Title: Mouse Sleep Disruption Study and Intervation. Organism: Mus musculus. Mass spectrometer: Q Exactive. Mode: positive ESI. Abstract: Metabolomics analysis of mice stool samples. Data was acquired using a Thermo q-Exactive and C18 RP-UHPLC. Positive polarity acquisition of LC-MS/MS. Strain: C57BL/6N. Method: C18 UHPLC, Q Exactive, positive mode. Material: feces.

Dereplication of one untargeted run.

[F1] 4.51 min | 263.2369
263.237  1000 C18H31O+ precursor
95.086  652 C7H11+ (C11H20O lost)
81.070  626 C6H9+ (C12H22O lost)
67.055  340 C5H7+ (C13H24O lost)
245.227  326 C18H29+ (H2O lost)
109.101  325 C8H13+ (C10H18O lost)
121.101  264 C9H13+ (C9H18O lost)
149.133  182 C11H17+ (C7H14O lost)
135.117  178 C10H15+ (C8H16O lost)
107.086  167 C8H11+ (C10H20O lost)
133.101  165 C10H13+ (C8H18O lost)
163.148  157 C12H19+ (C6H12O lost)
123.117  154 C9H15+ (C9H16O lost)
93.070  143 C7H9+ (C11H22O lost)
161.133  132 C12H17+ (C6H14O lost)
83.086  116 C6H11+ (C12H20O lost)
175.149  107 C13H19+ (C5H12O lost)
119.086  100 C9H11+ (C9H20O lost)
147.117  96 C11H15+ (C7H16O lost)
137.133  87 C10H17+ (C8H14O lost)
69.070  83 C5H9+ (C13H22O lost)
232.122  48
231.116  46
90.977  46
246.230  44
57.070  43 C4H9+
97.102  40 C7H13+ (C11H18O lost)
203.179  37 C15H23+ (C3H8O lost)
ID: Ion formula C18H31O+; adduct and structure open. Likely class: Fatty Acyls. Estimated probability 1.00.

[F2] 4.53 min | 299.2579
97.101  1000 C7H13+
69.070  968 C5H9+
83.086  897 C6H11+
81.070  644 C6H9+
95.086  612 C7H11+
111.117  417 C8H15+ (C10H20O3 lost)
109.101  401 C8H13+ (C10H22O3 lost)
55.055  394 C4H7+
121.101  367 C9H13+ (C9H22O3 lost)
67.055  298 C5H7+
263.237  280 C18H31O+ (2 H2O lost)
149.133  264 C11H17+ (C7H18O3 lost)
123.117  262 C9H15+ (C9H20O3 lost)
57.070  249 C4H9+
245.227  249 C18H29+ (3 H2O lost)
135.117  248 C10H15+ (C8H20O3 lost)
133.101  241 C10H13+ (C8H22O3 lost)
107.086  235 C8H11+ (C10H24O3 lost)
93.070  206 C7H9+
147.117  203 C11H15+ (C7H20O3 lost)
163.148  198 C12H19+ (C6H16O3 lost)
161.133  193 C12H17+ (C6H18O3 lost)
119.086  187 C9H11+ (C9H24O3 lost)
175.149  160
89.060  145
97.065  132 C6H9O+
71.086  130 C5H11+
105.070  121 C8H9+ (C10H26O3 lost)
ID: Ion formula C18H35O3+; adduct and structure open. Estimated probability 1.00.

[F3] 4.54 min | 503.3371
175.148  1000 C13H19+
173.133  794 C13H17+
159.117  786 C12H15+
95.086  682 C7H11+
187.148  664 C14H19+
121.101  652 C9H13+
147.117  634 C11H15+
145.101  595 C11H13+
119.086  595 C9H11+
161.133  565 C12H17+
107.086  553 C8H11+
133.101  553 C10H13+
467.317  549 C30H43O4+ (2 H2O lost)
247.170  541 C16H23O2+
485.327  524 C30H45O5+ (H2O lost)
455.316  427
201.164  418 C15H21+
109.101  389 C8H13+
199.148  380 C15H19+
221.154  379 C14H21O2+
185.133  371 C14H17+
135.117  353 C10H15+
233.154  343
105.070  334 C8H9+
157.101  314 C12H13+
229.159  313
171.117  312 C13H15+
81.070  311 C6H9+
ID: Level 3: C30H46O6 | [M+H]+ | ilexgeninA or isomer | CC1CCC2(C(=O)O)CCC3(C)C(=CCC4C5(C)CCC(O)C(C)(C(=O)O)C5CCC43C)C2C1(C)O. Compound class: Lipids and lipid-like molecules > Prenol lipids.

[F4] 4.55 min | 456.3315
95.086  1000 C7H11+
121.101  726 C9H13+
107.086  615 C8H11+
109.101  569 C8H13+
85.029  564 C4H5O2+
456.330  562 C25H46NO6+ precursor
119.086  553 C9H11+
133.101  551 C10H13+
147.117  538 C11H15+
135.117  510 C10H15+
175.148  504 C13H19+
173.133  496 C13H17+
189.164  495 C14H21+
81.070  495 C6H9+
159.117  493 C12H15+
187.149  489 C14H19+
149.133  479 C11H17+
161.133  439 C12H17+
145.101  428 C11H13+
177.164  415 C13H21+
201.164  399 C15H21+
163.148  347 C12H19+
93.070  341 C7H9+
105.070  317 C8H9+
140.068  309
203.180  303 C15H23+
123.117  292 C9H15+
111.081  264 C7H11O+
ID: [M+H]+ of CAR 18:2;O2, C25H45NO6 (rule-based lipid annotation).

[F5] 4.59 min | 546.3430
154.050  1000 C7H8NO3+
172.061  333 C7H10NO4+
126.055  142 C6H8NO2+
155.053  56
108.044  43 C6H6NO+
136.040  43 C7H6NO2+
95.086  36 C7H11+
357.278  32 C24H37O2+ (C7H11NO5 lost)
109.101  16 C8H13+
135.117  15 C10H15+
107.086  15 C8H11+
81.070  15 C6H9+
133.101  14 C10H13+
173.064  13
119.086  13 C9H11+
161.134  13 C12H17+
447.346  12
279.235  12
86.096  12
121.102  11 C9H13+
215.182  11
147.117  11 C11H15+
ID: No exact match. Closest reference: a known compound, CC(CCC(=O)O)C1CCC2C3C(O)CC4CC(Nc5c(O)cccc5C(=O)O)CCC4(C)C3CCC12C ([M+H]+ 528.3320), shifted by +18.0106 (+H2O). That gives C31H48NO7+. The scaffold is a hypothesis.

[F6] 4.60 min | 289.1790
151.076  1000 C9H11O2+ (C9H14O lost)
163.076  900 C10H11O2+ (C8H14O lost)
191.107  847 C12H15O2+ (C6H10O lost)
109.101  195 C8H13+ (C10H12O3 lost)
289.180  186 C18H25O3+ precursor
177.091  157 C11H13O2+ (C7H12O lost)
271.170  152 C18H23O2+ (H2O lost)
189.091  147 C12H13O2+ (C6H12O lost)
135.080  126 C9H11O+ (C9H14O2 lost)
139.112  116 C9H15O+ (C9H10O2 lost)
151.112  114 C10H15O+ (C8H10O2 lost)
152.079  107
164.079  103
90.977  99
192.110  96
175.076  95 C11H11O2+ (C7H14O lost)
123.117  94 C9H15+ (C9H10O3 lost)
81.070  88 C6H9+
95.086  73 C7H11+ (C11H14O3 lost)
215.107  72 C14H15O2+ (C4H10O lost)
67.055  62 C5H7+
203.107  55 C13H15O2+ (C5H10O lost)
106.086  50
193.086  48 C11H13O3+ (C7H12 lost)
133.102  47 C10H13+ (C8H12O3 lost)
93.070  45 C7H9+ (C11H16O3 lost)
107.086  31
205.122  28
ID: Ion formula C18H25O3+; adduct and structure open. Estimated probability 0.99.

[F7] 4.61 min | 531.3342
173.133  1000 C13H17+
175.148  929 C13H19+
187.148  904 C14H19+
407.295  741 C28H39O2+ (C3H8O5 lost)
191.143  609 C13H19O+
145.101  483 C11H13+
147.117  453 C11H15+
119.085  448 C9H11+
121.101  362 C9H13+
95.086  355 C7H11+
105.070  339 C8H9+
161.132  337 C12H17+
233.154  332 C15H21O2+
133.101  304 C10H13+
389.285  303 C28H37O+ (C3H10O6 lost)
199.148  297 C15H19+
159.117  293 C12H15+
131.086  284 C10H11+
111.080  279 C7H11O+
107.086  272 C8H11+
408.298  235
81.070  227 C6H9+
109.101  222 C8H13+
201.164  217 C15H21+
215.143  208 C15H19O+
205.158  205 C14H21O+
156.065  190
93.070  189 C7H9+
ID: C31H47O7+ fits the precursor and fragments; [M+H]+ of C31H46O7. Structure not assigned.

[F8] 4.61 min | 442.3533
85.029  1000 C4H5O2+
442.353  580 C25H48NO5+ precursor
60.081  166 C3H10N+
95.086  89 C7H11+
69.070  85 C5H9+
83.086  67 C6H11+
81.070  67 C6H9+
177.164  55 C13H21+
97.101  55 C7H13+
144.102  54 C7H14NO2+
107.086  53 C8H11+
109.101  53 C8H13+
121.101  49 C9H13+
175.148  45 C13H19+
119.086  42 C9H11+
55.055  42 C4H7+
149.133  38
147.117  38
133.101  35
189.164  35
86.032  34
135.117  33
159.117  29
93.070  28
161.133  28
163.148  27
111.117  27
67.055  26
ID: CAR 18:1;O, C25H47NO5, [M+H]+; acylcarnitine by its class-specific fragments.

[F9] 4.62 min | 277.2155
277.216  1000 C18H29O2+ precursor
93.070  601 C7H9+ (C11H20O2 lost)
121.101  599 C9H13+ (C9H16O2 lost)
135.117  536 C10H15+ (C8H14O2 lost)
107.086  521 C8H11+ (C10H18O2 lost)
81.070  444 C6H9+ (C12H20O2 lost)
95.086  388 C7H11+ (C11H18O2 lost)
213.080  363
233.130  322
79.054  314 C6H7+ (C12H22O2 lost)
149.133  313 C11H17+ (C7H12O2 lost)
224.125  274
67.055  272 C5H7+
231.091  208
109.101  207 C8H13+ (C10H16O2 lost)
133.101  167 C10H13+ (C8H16O2 lost)
215.120  161
119.086  155 C9H11+ (C9H18O2 lost)
69.070  155 C5H9+
259.205  151 C18H27O+ (H2O lost)
147.117  144 C11H15+ (C7H14O2 lost)
217.195  139 C16H25+ (C2H4O2 lost)
235.170  138 C15H23O2+ (C3H6 lost)
83.086  137 C6H11+ (C12H18O2 lost)
105.070  133 C8H9+ (C10H20O2 lost)
131.086  129 C10H11+ (C8H18O2 lost)
91.054  128 C7H7+ (C11H22O2 lost)
55.055  126 C4H7+
ID: Ion formula C18H29O2+; adduct and structure open. Likely class: Fatty Acyls. Estimated probability 1.00.

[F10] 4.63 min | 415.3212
415.321  1000 C27H43O3+ precursor
397.312  931 C27H41O2+ (H2O lost)
107.086  726 C8H11+
159.117  628 C12H15+
147.117  612 C11H15+
95.086  578 C7H11+
303.231  565 C20H31O2+ (C7H12O lost)
133.101  519 C10H13+
145.101  518 C11H13+
289.216  502 C19H29O2+ (C8H14O lost)
161.133  500 C12H17+
119.086  482 C9H11+
121.102  461 C9H13+
109.101  408 C8H13+
135.117  390 C10H15+
81.070  340 C6H9+
97.101  331 C7H13+
398.315  331
105.070  310 C8H9+
173.133  272 C13H17+
213.164  243 C16H21+
175.149  143 C13H19+
351.087  139
241.196  131 C18H25+ (C9H18O3 lost)
185.133  126 C14H17+
93.070  120 C7H9+
255.209  117
79.055  111 C6H7+
ID: Ion formula C27H43O3+; adduct and structure open. Likely class: Steroids and steroid derivatives. Estimated probability 1.00.

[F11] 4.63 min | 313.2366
95.086  1000 C7H11+
266.129  906
81.070  772 C6H9+
277.216  613 C18H29O2+ (2 H2O lost)
121.101  603 C9H13+ (C9H20O4 lost)
107.086  563 C8H11+
93.070  550 C7H9+
135.117  491 C10H15+ (C8H18O4 lost)
109.101  417 C8H13+
67.055  401 C5H7+
83.086  387 C6H11+
173.133  369
69.070  358 C5H9+
149.133  329 C11H17+ (C7H16O4 lost)
133.101  319 C10H13+ (C8H20O4 lost)
147.117  316 C11H15+ (C7H18O4 lost)
79.054  276 C6H7+
185.071  276
71.050  230 C4H7O+
119.086  215 C9H11+ (C9H22O4 lost)
267.132  213
113.096  209 C7H13O+
105.070  206 C8H9+
213.067  205
97.065  183 C6H9O+
278.221  174
55.055  173 C4H7+
259.206  169 C18H27O+ (3 H2O lost)
ID: Ion formula C18H33O4+; adduct and structure open. Estimated probability 1.00.

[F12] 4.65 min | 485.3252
485.325  1000 C30H45O5+ precursor
95.086  201 C7H11+
119.085  170 C9H11+
149.096  168 C10H13O+
109.101  160 C8H13+
187.148  154 C14H19+
159.117  146 C12H15+
191.143  140 C13H19O+
135.117  139 C10H15+
137.060  130
121.102  126 C9H13+
173.133  126 C13H17+
161.133  123 C12H17+
107.086  119 C8H11+
133.101  117 C10H13+
145.101  114 C11H13+
189.164  114 C14H21+
81.070  111 C6H9+
185.132  107
140.068  106
439.323  103 C29H43O3+ (CH2O2 lost)
147.117  95 C11H15+
467.316  90 C30H43O4+ (H2O lost)
201.164  83 C15H21+
421.312  75 C29H41O2+ (CH2O2 + H2O lost)
175.149  73 C13H19+
105.070  72 C8H9+
109.065  68 C7H9O+
ID: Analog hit: Asiatic Acid | CC1CCC2(C(=O)O)CCC3(C)C(=CCC4C5(C)CC(O)C(O)C(C)(CO)C5CCC43C)C2C1C | [M+H-H2O]+ | delta +13.9793 | +O -H2. That gives C30H45O5+. Treat the relationship as a lead only.

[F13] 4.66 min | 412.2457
155.011  1000 C3H8O5P+
271.227  875 C16H31O3+ (C2H8NO4P lost)
98.984  285 H4O4P+
95.086  249 C7H11+
81.070  220 C6H9+
97.101  185 C7H13+
62.061  184 C2H8NO+
109.101  172 C8H13+
272.230  172
395.296  167
107.086  147 C8H11+
229.048  137 C6H14O7P+ (C12H25N lost)
57.070  125 C4H9+
69.070  117 C5H9+
121.101  115 C9H13+
159.117  111 C12H15+
149.133  106 C11H17+
145.101  106 C11H13+
123.117  105 C9H15+
353.201  100
157.102  90 C12H13+
83.086  87 C6H11+
119.086  87 C9H11+
67.055  85 C5H7+
71.086  84 C5H11+
213.164  77 C16H21+ (C2H18NO7P lost)
175.149  76 C13H19+
57.034  75 C3H5O+
ID: LPE 13:0, C18H38NO7P, [M+H]+; lysophosphatidylethanolamine by its class-specific fragments.

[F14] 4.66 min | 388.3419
325.276  1000 C20H37O3+ (C2H9NO lost)
95.086  781 C7H11+
74.097  708
307.267  619
371.260  598
353.248  567
109.101  524 C8H13+
81.070  484 C6H9+
121.101  471 C9H13+
123.117  390 C9H15+
145.101  350 C11H13+
89.060  344
289.253  342 C20H33O+ (C2H13NO3 lost)
69.070  330 C5H9+
83.086  305 C6H11+
133.086  289
271.242  282 C20H31+ (C2H15NO4 lost)
147.117  272 C11H15+
107.086  268 C8H11+
159.117  265 C12H15+
251.200  261
326.278  231
308.268  181
74.060  156
335.237  151
151.148  146 C11H19+
247.242  139
161.132  134 C12H17+
ID: Ion formula C22H46NO4+; adduct and structure open. Estimated probability 0.91.

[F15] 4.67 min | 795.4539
141.018  1000 C6H5O4+
439.358  726 C30H47O2+
421.348  508
95.086  400 C7H11+
85.029  386 C4H5O2+
245.190  381
91.039  309 C3H7O3+
109.101  305 C8H13+
149.133  292 C11H17+
219.175  291
135.117  274 C10H15+
215.179  250 C16H23+
175.149  243 C13H19+
203.180  241 C15H23+
145.049  219 C6H9O4+
163.061  219 C6H11O5+
201.164  217 C15H21+
440.360  216
177.164  210 C13H21+
121.101  209 C9H13+
161.133  194 C12H17+
159.029  192 C6H7O5+
97.029  191 C5H5O2+
107.086  183 C8H11+
81.070  180 C6H9+
119.086  172 C9H11+
127.039  169 C6H7O3+
422.351  164
ID: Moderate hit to Olean-12-en-28-oic acid, 3-[(3-O-beta-D-glucopyranosyl-beta-D-glucopyranuronosyl)oxy]-, (3beta)-, CC1(C)CCC2(C(=O)O)CCC3(C)C(=CCC4C5(C)CCC(OC6OC(C(=O)O)C(O)C(OC7OC(CO)C(O)C(O)C7O)C6O)C(C)(C)C5CCC43C)C2C1; C42H66O14 as [M+H]+. The formula is firmer than the structure. The isomer Wedelin (CC1(C)CCC2(C(=O)OC3OC(CO)C(O)C(O)C3O)CCC3(C)C(=CCC4C5(C)CCC(OC6OC(C(=O)O)C(O)C(O)C6O)C(C)(C)C5CCC43C)C2C1) fits about as well. Belongs to Lipids and lipid-like molecules / Prenol lipids.

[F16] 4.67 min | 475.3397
175.148  1000 C13H19+
95.086  650 C7H11+
187.148  648 C14H19+
173.133  621 C13H17+
119.086  559 C9H11+
145.102  503 C11H13+
201.164  441 C15H21+
149.133  440 C11H17+
159.117  407 C12H15+
161.133  397 C12H17+
109.101  389 C8H13+
147.117  375 C11H15+
133.101  373 C10H13+
107.086  369 C8H11+
193.159  368 C13H21O+
121.101  352 C9H13+
247.170  344 C16H23O2+
233.154  309
191.143  305 C13H19O+
81.070  303 C6H9+
163.148  302 C12H19+
421.311  251 C29H41O2+ (3 H2O lost)
135.117  248 C10H15+
105.070  239 C8H9+
189.128  237
149.096  234
189.165  224 C14H21+
93.070  209 C7H9+
ID: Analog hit: ilexgeninA | CC1CCC2(C(=O)O)CCC3(C)C(=CCC4C5(C)CCC(O)C(C)(C(=O)O)C5CCC43C)C2C1(C)O | [M+H]+ | delta -27.9949 | -CO. Likely C29H46O5, observed as [M+H]+. The formula is firmer than the structure.

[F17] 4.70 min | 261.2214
261.221  1000 C18H29O+ precursor
121.101  426 C9H13+ (C9H16O lost)
243.211  295 C18H27+ (H2O lost)
135.117  281 C10H15+ (C8H14O lost)
81.070  205 C6H9+ (C12H20O lost)
147.117  192 C11H15+ (C7H14O lost)
161.133  170 C12H17+ (C6H12O lost)
107.086  160 C8H11+ (C10H18O lost)
93.070  159 C7H9+ (C11H20O lost)
95.086  155 C7H11+ (C11H18O lost)
133.101  132 C10H13+ (C8H16O lost)
173.133  127 C13H17+ (C5H12O lost)
67.055  126 C5H7+ (C13H22O lost)
145.101  125 C11H13+ (C7H16O lost)
131.086  121 C10H11+ (C8H18O lost)
119.086  119 C9H11+ (C9H18O lost)
149.133  105 C11H17+ (C7H12O lost)
79.055  104 C6H7+ (C12H22O lost)
109.101  100 C8H13+ (C10H16O lost)
105.070  94 C8H9+ (C10H20O lost)
187.148  86 C14H19+ (C4H10O lost)
159.117  84 C12H15+ (C6H14O lost)
175.148  83 C13H19+ (C5H10O lost)
91.054  61 C7H7+ (C11H22O lost)
163.149  60 C12H19+ (C6H10O lost)
244.214  59
69.070  58 C5H9+ (C13H20O lost)
171.118  53
ID: Ion formula C18H29O+; adduct and structure open. Estimated probability 1.00.

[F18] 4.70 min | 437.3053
187.148  1000 C14H19+
173.133  746 C13H17+
159.117  710 C12H15+
145.101  706 C11H13+
437.306  672 C29H41O3+ precursor
95.086  635 C7H11+
175.148  618 C13H19+
201.164  609 C15H21+
119.086  583 C9H11+
161.133  448 C12H17+
107.086  443 C8H11+
147.117  441 C11H15+
199.148  431 C15H19+
133.101  426 C10H13+
171.117  406 C13H15+
185.133  399 C14H17+
121.101  370 C9H13+
81.070  362 C6H9+
189.164  356 C14H21+
419.295  346 C29H39O2+ (H2O lost)
105.070  323 C8H9+
149.133  312 C11H17+
93.070  271 C7H9+
109.101  269 C8H13+
131.086  264 C10H11+
163.148  261 C12H19+
157.101  239 C12H13+
135.117  236 C10H15+
ID: Ion formula C29H41O3+; adduct and structure open. Estimated probability 1.00.

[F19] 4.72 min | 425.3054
175.148  1000 C13H19+
163.148  851 C12H19+
189.164  666 C14H21+
161.133  583 C12H17+
230.158  379
95.086  342 C7H11+
107.086  293 C8H11+
81.070  285 C6H9+
173.133  273 C13H17+
151.076  239 C9H11O2+
119.086  234 C9H11+
177.164  232 C13H21+
133.101  226 C10H13+
75.027  221
149.133  218 C11H17+
159.117  214 C12H15+
380.226  203
203.144  197 C14H19O+
425.303  197 C28H41O3+ precursor
135.117  191 C10H15+
109.101  183 C8H13+
121.101  167 C9H13+
105.070  161 C8H9+
147.117  157 C11H15+
231.138  147 C15H19O2+ (C13H22O lost)
93.070  146 C7H9+
185.133  141 C14H17+
171.117  128 C13H15+
ID: Ion formula C28H41O3+; adduct and structure open. Estimated probability 0.96.

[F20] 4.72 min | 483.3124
159.117  1000 C12H15+
161.133  920 C12H17+
175.148  741 C13H19+
173.133  736 C13H17+
203.143  661
187.149  658 C14H19+
95.086  650 C7H11+
171.117  637 C13H15+
147.117  625 C11H15+
119.086  624 C9H11+
185.133  617 C14H17+
121.101  573 C9H13+
107.086  568
145.101  543 C11H13+
133.101  520 C10H13+
199.148  475 C15H19+
231.139  467 C15H19O2+
109.101  462 C8H13+
201.164  457 C15H21+
437.307  412 C29H41O3+ (CH2O2 lost)
183.117  401 C14H15+
465.301  381 C30H41O4+ (H2O lost)
135.117  379 C10H15+
81.070  373
221.154  364 C14H21O2+
235.169  352 C15H23O2+
247.169  334
217.159  329 C15H21O+
ID: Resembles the [M+H-H2O]+ spectrum of Arjungenin (CC1(C)CCC2(C(=O)O)CCC3(C)C(=CCC4C5(C)CC(O)C(O)C(C)(CO)C5CCC43C)C2C1O, m/z 487.3418); the precursor differs by -H4. That gives C30H43O5+. The scaffold is a hypothesis.

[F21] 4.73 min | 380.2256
151.076  1000 C9H11O2+
230.158  958 C12H24NOS+ (C9H10O2 lost)
75.027  855 C3H7S+
191.107  281 C12H15O2+ (C9H19NOS lost)
92.053  262 C3H10NS+
242.158  217 C13H24NOS+ (C8H10O2 lost)
139.112  188 C9H15O+
380.220  176
111.117  147 C8H15+
231.160  144
163.076  132 C10H11O2+
69.070  116 C5H9+
152.079  95
194.154  80 C12H20NO+ (C9H14O2S lost)
182.155  72 C11H20NO+ (C10H14O2S lost)
151.112  68 C10H15O+
95.086  64 C7H11+
81.070  63 C6H9+
123.117  62 C9H15+
109.102  60 C8H13+
172.079  57 C8H14NOS+
177.091  57 C11H13O2+
271.170  57 C18H23O2+ (C3H11NOS lost)
332.222  46 C20H30NO3+ (CH4S lost)
289.179  42 C18H25O3+ (C3H9NS lost)
107.086  42 C8H11+
243.161  39
133.101  38
ID: Ion C21H34NO3S+, likely [M+H]+ of C21H33NO3S; structure open. Likely class: Benzopyrans. Estimated probability 0.99.
Ranked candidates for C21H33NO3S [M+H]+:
- CSCCNC(=O)C(C)CCCC1(C)CCc2cc(O)c(C)c(C)c2O1 (in silico), p=0.21
- something else, p=0.79

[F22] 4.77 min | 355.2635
309.257  1000 C23H33+ (CH2O2 lost)
355.264  780 C24H35O2+ precursor
145.101  555 C11H13+
310.261  267
149.133  222 C11H17+
337.253  133 C24H33O+ (H2O lost)
199.148  100 C15H19+ (C9H16O2 lost)
147.117  81 C11H15+
213.164  81 C16H21+ (C8H14O2 lost)
81.070  75 C6H9+
107.086  75 C8H11+
245.154  72 C16H21O2+ (C8H14 lost)
215.180  65 C16H23+ (C8H12O2 lost)
109.101  63 C8H13+
146.105  61
95.086  59 C7H11+
201.164  56 C15H21+ (C9H14O2 lost)
159.117  56 C12H15+ (C12H20O2 lost)
161.133  55 C12H17+ (C12H18O2 lost)
121.101  54 C9H13+
338.259  50
163.148  49 C12H19+ (C12H16O2 lost)
259.170  43 C17H23O2+ (C7H12 lost)
319.243  43 C24H31+ (2 H2O lost)
227.180  43 C17H23+ (C7H12O2 lost)
227.144  42 C16H19O+ (C8H16O lost)
135.117  39
133.101  38
ID: Ion formula C24H35O2+; adduct and structure open. Likely class: Steroids and steroid derivatives. Estimated probability 1.00.
